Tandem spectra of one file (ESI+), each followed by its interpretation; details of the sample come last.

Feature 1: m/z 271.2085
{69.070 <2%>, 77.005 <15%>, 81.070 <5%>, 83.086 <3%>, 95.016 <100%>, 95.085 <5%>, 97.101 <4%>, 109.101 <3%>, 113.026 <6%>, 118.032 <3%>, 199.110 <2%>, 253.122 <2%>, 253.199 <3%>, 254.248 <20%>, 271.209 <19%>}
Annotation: Not annotated. RT = 4.8 min

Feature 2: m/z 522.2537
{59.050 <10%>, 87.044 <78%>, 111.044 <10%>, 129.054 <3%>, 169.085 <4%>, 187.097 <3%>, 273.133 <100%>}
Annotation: Ion C23H40NO12+; neutral C23H36O12, RDBE 6; structure open. RT = 4.7 min.
Peak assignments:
- 59.050 = C3H7O+
- 87.044 = C4H7O2+
- 111.044 = C6H7O2+
- 273.133 = C13H21O6+

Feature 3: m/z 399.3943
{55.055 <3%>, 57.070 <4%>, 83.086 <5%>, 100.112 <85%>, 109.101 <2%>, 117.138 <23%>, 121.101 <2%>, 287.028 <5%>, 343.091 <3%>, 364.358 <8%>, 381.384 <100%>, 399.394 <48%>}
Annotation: Composition C24H51N2O2+; not identified further. Class: Fatty Acyls. RT = 4.7 min.
Peak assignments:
- 83.086 = C6H11+
- 100.112 = C6H14N+
- 117.138 = C6H17N2+
- 364.358 = C24H46NO+ (loss of H2O + NH3)
- 381.384 = C24H49N2O+ (loss of H2O)
- 399.394 = C24H51N2O2+ (precursor)

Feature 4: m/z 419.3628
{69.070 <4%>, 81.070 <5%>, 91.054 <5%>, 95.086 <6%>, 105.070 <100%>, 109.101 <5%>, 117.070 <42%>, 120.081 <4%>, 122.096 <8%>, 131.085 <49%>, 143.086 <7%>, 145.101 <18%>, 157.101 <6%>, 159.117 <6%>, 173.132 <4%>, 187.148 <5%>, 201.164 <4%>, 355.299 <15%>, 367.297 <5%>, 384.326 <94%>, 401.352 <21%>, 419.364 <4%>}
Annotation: Likely formula C26H46N2O2 ([M+H]+, ion C26H47N2O2+). RT = 4.8 min.
Peak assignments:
- 81.070 = C6H9+
- 91.054 = C7H7+
- 95.086 = C7H11+
- 105.070 = C8H9+
- 109.101 = C8H13+
- 117.070 = C9H9+
- 120.081 = C8H10N+
- 122.096 = C8H12N+
- 131.085 = C10H11+
- 143.086 = C11H11+
- 145.101 = C11H13+
- 157.101 = C12H13+
- 159.117 = C12H15+
- 173.132 = C13H17+
- 187.148 = C14H19+
- 355.299 = C25H39O+ (loss of CH8N2O)
- 384.326 = C26H42NO+ (loss of H2O + NH3)
- 401.352 = C26H45N2O+ (loss of H2O)
- 419.364 = C26H47N2O2+ (precursor)

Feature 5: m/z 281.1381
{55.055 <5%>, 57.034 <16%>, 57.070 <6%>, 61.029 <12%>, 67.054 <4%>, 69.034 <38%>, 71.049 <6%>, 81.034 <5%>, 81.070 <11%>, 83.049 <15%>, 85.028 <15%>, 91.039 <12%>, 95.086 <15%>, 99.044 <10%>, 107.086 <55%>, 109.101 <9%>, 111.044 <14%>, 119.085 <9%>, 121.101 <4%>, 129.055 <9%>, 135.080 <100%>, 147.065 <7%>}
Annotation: Composition C15H21O5+; not identified further. RT = 4.7 min.
Peak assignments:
- 55.055 = C4H7+
- 57.034 = C3H5O+
- 57.070 = C4H9+
- 61.029 = C2H5O2+
- 67.054 = C5H7+
- 69.034 = C4H5O+
- 71.049 = C4H7O+
- 81.034 = C5H5O+
- 81.070 = C6H9+
- 83.049 = C5H7O+ (loss of C10H14O4)
- 85.028 = C4H5O2+ (loss of C11H16O3)
- 91.039 = C3H7O3+ (loss of C12H14O2)
- 95.086 = C7H11+ (loss of C8H10O5)
- 99.044 = C5H7O2+ (loss of C10H14O3)
- 107.086 = C8H11+ (loss of C7H10O5)
- 109.101 = C8H13+ (loss of C7H8O5)
- 111.044 = C6H7O2+ (loss of C9H14O3)
- 119.085 = C9H11+ (loss of C6H10O5)
- 121.101 = C9H13+ (loss of C6H8O5)
- 129.055 = C6H9O3+ (loss of C9H12O2)
- 135.080 = C9H11O+ (loss of C6H10O4)
- 147.065 = C6H11O4+ (loss of C9H10O)
Ranked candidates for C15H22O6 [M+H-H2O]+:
- Cc1ccc(C2OC(CO)C(O)C(C(O)CO)O2)cc1C (0.27)
- Cc1ccc(C2OCC(O)C(C(O)C(O)CO)O2)cc1C (0.09)
- Cc1ccc(C2OCC(O)C(C(O)C(O)CO)O2)c(C)c1 (0.07)
- none of these (0.57)

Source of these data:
Instrument: Q Exactive
Run type: blank
Data set: Bacteriophage
Keywords: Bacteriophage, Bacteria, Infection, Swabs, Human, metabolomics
